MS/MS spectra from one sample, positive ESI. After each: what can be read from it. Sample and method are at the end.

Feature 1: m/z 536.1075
209.7550	3
328.0469	18	C13H14NO7S+
346.0594	100	C13H16NO8S+
364.0694	26	C13H18NO9S+
490.1003	28	C19H24NO12S+
The ion is best explained as C20H26NO14S+. Eluted at 3.0 min.

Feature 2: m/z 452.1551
137.0233	51	C7H5O3+
137.0596	20	C8H9O2+
154.0861	66	C8H12NO2+
290.1021	100	C15H16NO5+
337.0512	4
337.0853	4
Composition C21H26NO10+; not identified further. Class: Organooxygen compounds. Eluted at 3.0 min.

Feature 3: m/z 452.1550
137.0233	47	C7H5O3+
137.0594	27	C8H9O2+
154.0861	76	C8H12NO2+
290.1020	100	C15H16NO5+
Composition C21H26NO10+; not identified further. Class: Organooxygen compounds. Eluted at 3.0 min.

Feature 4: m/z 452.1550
137.0233	47	C7H5O3+
137.0595	27	C8H9O2+
154.0861	62	C8H12NO2+
290.1020	100	C15H16NO5+
Composition C21H26NO10+; not identified further. Class: Organooxygen compounds. Eluted at 3.0 min.

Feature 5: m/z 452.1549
85.0289	3
137.0232	42	C7H5O3+
137.0596	25	C8H9O2+
154.0862	69	C8H12NO2+
290.1020	100	C15H16NO5+
Composition C21H26NO10+; not identified further. Class: Organooxygen compounds. Eluted at 3.1 min.

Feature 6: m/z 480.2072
69.0343	12	C4H5O+
71.0498	46	C4H7O+
85.0289	100	C4H5O2+
127.0394	9	C6H7O3+
129.0547	76	C6H9O3+
137.0596	16	C8H9O2+
147.0652	43	C6H11O4+
164.0923	8	C6H14NO4+
179.0702	12	C10H11O3+
247.0956	14	C14H15O4+
Likely formula C20H30O12 ([M+NH4]+, ion C20H34NO12+). Class: Organooxygen compounds. Eluted at 3.1 min.
Chance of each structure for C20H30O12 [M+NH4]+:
11% COc1ccc(OC2OC(COC3OC(C)C(O)C(O)C3O)C(O)C(O)C2O)cc1OC
7% COc1ccc(OC2OC(CO)C(O)C(O)C2OC2OC(C)C(O)C(O)C2O)cc1OC (in silico)
3% COc1ccc(OC2OC(COC3OC(C)C(O)C(O)C3O)C(O)C(O)C2O)c(OC)c1 (in silico)
79% other

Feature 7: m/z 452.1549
85.0289	3
137.0231	43	C7H5O3+
137.0597	25	C8H9O2+
154.0862	65	C8H12NO2+
290.1020	100	C15H16NO5+
337.0278	4
Composition C21H26NO10+; not identified further. Class: Organooxygen compounds. Eluted at 3.1 min.

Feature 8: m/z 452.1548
137.0233	44	C7H5O3+
137.0596	24	C8H9O2+
154.0862	67	C8H12NO2+
290.1017	100	C15H16NO5+
Composition C21H26NO10+; not identified further. Class: Organooxygen compounds. Eluted at 3.1 min.

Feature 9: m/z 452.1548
85.0289	4
137.0233	48	C7H5O3+
137.0596	27	C8H9O2+
154.0861	64	C8H12NO2+
290.1021	100	C15H16NO5+
Composition C21H26NO10+; not identified further. Class: Organooxygen compounds. Eluted at 3.1 min.

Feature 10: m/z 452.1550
85.0292	4
137.0233	44	C7H5O3+
137.0593	22	C8H9O2+
154.0862	64	C8H12NO2+
290.1019	100	C15H16NO5+
337.0857	5
Composition C21H26NO10+; not identified further. Class: Organooxygen compounds. Eluted at 3.1 min.

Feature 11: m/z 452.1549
85.0290	4
137.0233	46	C7H5O3+
137.0595	22	C8H9O2+
154.0861	70	C8H12NO2+
290.1019	100	C15H16NO5+
Composition C21H26NO10+; not identified further. Class: Organooxygen compounds. Eluted at 3.1 min.

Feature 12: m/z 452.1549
137.0233	43	C7H5O3+
137.0596	23	C8H9O2+
154.0862	74	C8H12NO2+
290.1019	100	C15H16NO5+
337.0942	5
Composition C21H26NO10+; not identified further. Class: Organooxygen compounds. Eluted at 3.2 min.

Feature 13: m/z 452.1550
85.0291	4
137.0233	41	C7H5O3+
137.0594	23	C8H9O2+
154.0860	64	C8H12NO2+
290.1020	100	C15H16NO5+
290.1341	5
337.0195	6	C14H9O10+
Composition C21H26NO10+; not identified further. Class: Organooxygen compounds. Eluted at 3.2 min.

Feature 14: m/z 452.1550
137.0233	40	C7H5O3+
137.0595	24	C8H9O2+
154.0863	68	C8H12NO2+
290.1020	100	C15H16NO5+
337.0656	4
337.1006	4
Composition C21H26NO10+; not identified further. Class: Organooxygen compounds. Eluted at 3.2 min.

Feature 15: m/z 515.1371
143.0318	3
233.0416	3
263.0519	4
335.0723	10	C14H16NaO8+
353.0841	98	C14H18NaO9+
395.0929	6	C16H20NaO10+
497.1265	6	C20H26NaO13+
515.1371	100	precursor
Likely formula C20H28O14 ([M+Na]+, ion C20H28NaO14+). Eluted at 3.3 min.

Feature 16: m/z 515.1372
137.0630	6
278.7432	6
335.0732	14	C14H16NaO8+
353.0836	94	C14H18NaO9+
358.0869	7
375.3210	6
376.2863	7
461.2594	7
479.1160	7
515.1369	100	precursor
Likely formula C20H28O14 ([M+Na]+, ion C20H28NaO14+). Eluted at 3.3 min.

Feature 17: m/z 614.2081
137.0233	12	C7H5O3+
137.0602	8	C8H9O2+
154.0862	22	C8H12NO2+
290.1019	100	C15H16NO5+
Composition C27H36NO15+; not identified further. Eluted at 3.3 min.

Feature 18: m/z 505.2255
333.0789	34	C11H18NaO10+
333.1188	2	C14H21O9+
335.0946	21	C11H20NaO10+
335.1346	1
505.2253	100	precursor
Composition C21H38NaO12+; not identified further. Eluted at 3.4 min.

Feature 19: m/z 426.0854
137.0233	24	C7H5O3+
155.0158	4	C7H7O2S+
182.0271	4	C8H8NO2S+
273.0426	25	C11H13O6S+
290.0691	100	C11H16NO6S+
426.0865	8	precursor
Precursor ion composition C18H20NO9S+; no structure assigned. Eluted at 3.5 min.

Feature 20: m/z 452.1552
137.0233	50	C7H5O3+
137.0597	26	C8H9O2+
154.0863	65	C8H12NO2+
290.1022	100	C15H16NO5+
Composition C21H26NO10+; not identified further. Class: Organooxygen compounds. Eluted at 3.5 min.

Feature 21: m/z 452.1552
137.0233	45	C7H5O3+
137.0597	26	C8H9O2+
154.0862	67	C8H12NO2+
290.1021	100	C15H16NO5+
Composition C21H26NO10+; not identified further. Class: Organooxygen compounds. Eluted at 3.6 min.

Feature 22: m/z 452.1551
137.0233	45	C7H5O3+
137.0596	25	C8H9O2+
154.0862	66	C8H12NO2+
290.1021	100	C15H16NO5+
Composition C21H26NO10+; not identified further. Class: Organooxygen compounds. Eluted at 3.6 min.

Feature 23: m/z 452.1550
137.0233	44	C7H5O3+
137.0597	24	C8H9O2+
154.0862	64	C8H12NO2+
290.1021	100	C15H16NO5+
Composition C21H26NO10+; not identified further. Class: Organooxygen compounds. Eluted at 3.6 min.

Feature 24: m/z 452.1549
85.0289	5	C4H5O2+
137.0232	39	C7H5O3+
137.0599	23	C8H9O2+
154.0862	59	C8H12NO2+
290.1020	100	C15H16NO5+
Composition C21H26NO10+; not identified further. Class: Organooxygen compounds. Eluted at 3.6 min.

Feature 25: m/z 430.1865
85.0291	4
191.0860	5	C15H11+
219.0806	49	C16H11O+
251.1065	100	C17H15O2+
268.1333	27	C17H18NO2+
413.1601	3
Composition C23H28NO7+; not identified further. Class: Aporphines. Eluted at 3.7 min.

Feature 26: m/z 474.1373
88.0761	3	C4H10NO+
159.0055	17	C7H4NaO3+
176.0687	4	C8H11NNaO2+
295.0785	6	C12H16NaO7+
312.0841	59	C15H15NNaO5+
321.0576	29	C13H14NaO8+
330.0648	4
474.1371	100	precursor
Likely formula C21H25NO10 ([M+Na]+, ion C21H25NNaO10+). Eluted at 3.8 min.
Chance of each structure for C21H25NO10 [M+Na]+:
16% O=C(NCCc1ccc(O)c(O)c1)c1c(O)cccc1OC1OC(CO)C(O)C(O)C1O (in silico)
84% other

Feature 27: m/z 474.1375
159.0056	17	C7H4NaO3+
176.0678	3	C8H11NNaO2+
185.0425	2
295.0787	4	C12H16NaO7+
312.0490	3	C14H11NNaO6+
312.0842	63	C15H15NNaO5+
321.0578	22	C13H14NaO8+
330.0655	5
474.1370	100	precursor
Likely formula C21H25NO10 ([M+Na]+, ion C21H25NNaO10+). Eluted at 3.9 min.
Chance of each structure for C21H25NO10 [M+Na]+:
16% O=C(NCCc1ccc(O)c(O)c1)c1c(O)cccc1OC1OC(CO)C(O)C(O)C1O (in silico)
84% other

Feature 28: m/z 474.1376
138.8311	2
159.0053	14	C7H4NaO3+
172.8003	2
176.0686	2
185.0416	3	C6H10NaO5+
295.0772	3
312.0840	60	C15H15NNaO5+
321.0580	26	C13H14NaO8+
330.0640	6
474.1367	100	precursor
Likely formula C21H25NO10 ([M+Na]+, ion C21H25NNaO10+). Eluted at 3.9 min.
Chance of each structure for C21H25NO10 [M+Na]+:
16% O=C(NCCc1ccc(O)c(O)c1)c1c(O)cccc1OC1OC(CO)C(O)C(O)C1O (in silico)
84% other

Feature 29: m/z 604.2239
149.0596	11	C9H9O2+
153.0913	6	C9H13O2+
177.0551	18	C10H9O3+
179.0698	17	C10H11O3+
181.0499	6	C9H9O4+
181.0862	16	C10H13O3+
191.0702	53	C11H11O3+
192.0783	24	C11H12O3+•
197.0438	14	C9H9O5+
209.0809	100	C11H13O4+
Likely formula C26H34O15 ([M+NH4]+, ion C26H38NO15+). Eluted at 3.9 min.

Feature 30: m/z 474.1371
159.0049	16	C7H4NaO3+
176.0683	4	C8H11NNaO2+
185.0418	4	C6H10NaO5+
295.0789	4	C12H16NaO7+
312.0840	60	C15H15NNaO5+
321.0576	29	C13H14NaO8+
474.1364	100	precursor
Likely formula C21H25NO10 ([M+Na]+, ion C21H25NNaO10+). Eluted at 3.9 min.
Chance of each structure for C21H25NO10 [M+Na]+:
16% O=C(NCCc1ccc(O)c(O)c1)c1c(O)cccc1OC1OC(CO)C(O)C(O)C1O (in silico)
84% other

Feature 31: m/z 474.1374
88.0761	4	C4H10NO+
88.1128	2
159.0054	16	C7H4NaO3+
176.0681	4	C8H11NNaO2+
185.0410	2
295.0778	3	C12H16NaO7+
312.0840	64	C15H15NNaO5+
321.0580	27	C13H14NaO8+
474.1367	100	precursor
Likely formula C21H25NO10 ([M+Na]+, ion C21H25NNaO10+). Eluted at 3.9 min.
Chance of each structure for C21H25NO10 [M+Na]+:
16% O=C(NCCc1ccc(O)c(O)c1)c1c(O)cccc1OC1OC(CO)C(O)C(O)C1O (in silico)
84% other

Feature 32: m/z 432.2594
95.0861	9	C7H11+
113.0601	7	C6H9O2+
123.0806	8	C8H11O+
135.1169	9	C10H15+
149.0960	17	C10H13O+
161.1327	7	C12H17+
163.1117	8	C11H15O+
189.1273	13	C13H17O+
207.1380	100	C13H19O2+
225.1486	5	C13H21O3+
Likely formula C21H34O8 ([M+NH4]+, ion C21H38NO8+). Eluted at 3.9 min.

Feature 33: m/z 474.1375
88.0760	5	C4H10NO+
159.0054	17	C7H4NaO3+
176.0685	3
185.0415	3	C6H10NaO5+
295.0777	4	C12H16NaO7+
312.0477	3	C14H11NNaO6+
312.0840	67	C15H15NNaO5+
321.0580	26	C13H14NaO8+
474.1370	100	precursor
Likely formula C21H25NO10 ([M+Na]+, ion C21H25NNaO10+). Eluted at 4.0 min.
Chance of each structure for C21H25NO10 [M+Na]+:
16% O=C(NCCc1ccc(O)c(O)c1)c1c(O)cccc1OC1OC(CO)C(O)C(O)C1O (in silico)
84% other

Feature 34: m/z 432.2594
95.0862	16	C7H11+
113.0601	10	C6H9O2+
123.0806	15	C8H11O+
149.0964	22	C10H13O+
161.1325	13	C12H17+
163.1114	13	C11H15O+
186.8305	9
189.1272	14	C13H17O+
207.1379	100	C13H19O2+
225.1471	9
Likely formula C21H34O8 ([M+NH4]+, ion C21H38NO8+). Eluted at 4.0 min.

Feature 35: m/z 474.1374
124.0365	2
159.0052	22	C7H4NaO3+
176.0676	4	C8H11NNaO2+
185.0417	4	C6H10NaO5+
295.0786	5	C12H16NaO7+
308.1247	5	C17H19NNaO3+
312.0837	66	C15H15NNaO5+
321.0576	32	C13H14NaO8+
474.1365	100	precursor
Likely formula C21H25NO10 ([M+Na]+, ion C21H25NNaO10+). Eluted at 4.0 min.
Chance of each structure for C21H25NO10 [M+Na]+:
16% O=C(NCCc1ccc(O)c(O)c1)c1c(O)cccc1OC1OC(CO)C(O)C(O)C1O (in silico)
84% other

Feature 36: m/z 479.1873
57.0342	16	C3H5O+
73.0290	100	C3H5O2+
85.0290	62	C4H5O2+
97.0287	61	C5H5O2+
115.0391	83	C5H7O3+
127.0390	29	C6H7O3+
133.0492	34	C5H9O4+
145.0494	70	C6H9O4+
150.0761	17	C5H12NO4+
163.0598	13	C6H11O5+
C19H27NO12, seen as [M+NH4]+. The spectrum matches Thalictricoside, O=[N+]([O-])CCc1ccc(OC2OC(COC3OCC(O)C(O)C3O)C(O)C(O)C2O)cc1 (MSI level 2). Isomers are not excluded. Compound class: Organic oxygen compounds > Organooxygen compounds. Eluted at 4.0 min.

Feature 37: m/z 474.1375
159.0050	14	C7H4NaO3+
176.0681	3	C8H11NNaO2+
295.0782	4	C12H16NaO7+
312.0838	57	C15H15NNaO5+
321.0576	32	C13H14NaO8+
474.1367	100	precursor
Likely formula C21H25NO10 ([M+Na]+, ion C21H25NNaO10+). Eluted at 4.0 min.
Chance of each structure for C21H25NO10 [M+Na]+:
16% O=C(NCCc1ccc(O)c(O)c1)c1c(O)cccc1OC1OC(CO)C(O)C(O)C1O (in silico)
84% other

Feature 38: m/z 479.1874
57.0343	23	C3H5O+
61.0291	15	C2H5O2+
73.0290	100	C3H5O2+
85.0289	48	C4H5O2+
97.0288	67	C5H5O2+
115.0393	90	C5H7O3+
127.0390	31	C6H7O3+
133.0496	29	C5H9O4+
145.0496	53	C6H9O4+
150.0759	24	C5H12NO4+
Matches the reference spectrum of Thalictricoside. Formula C19H27NO12, ion [M+NH4]+, structure O(CC1OC(Oc2ccc(CC[N+](=O)[O-])cc2)C(O)C(O)C1O)C1OCC(O)C(O)C1O. Regioisomers cannot be ruled out by MS2. Class: Organic oxygen compounds / Organooxygen compounds. Eluted at 4.0 min.

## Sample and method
Sample origin: Peperomia obtusifolia
Instrument: Orbitrap Fusion
Setting: botanical garden, adult live plants
Material: leaf
Title: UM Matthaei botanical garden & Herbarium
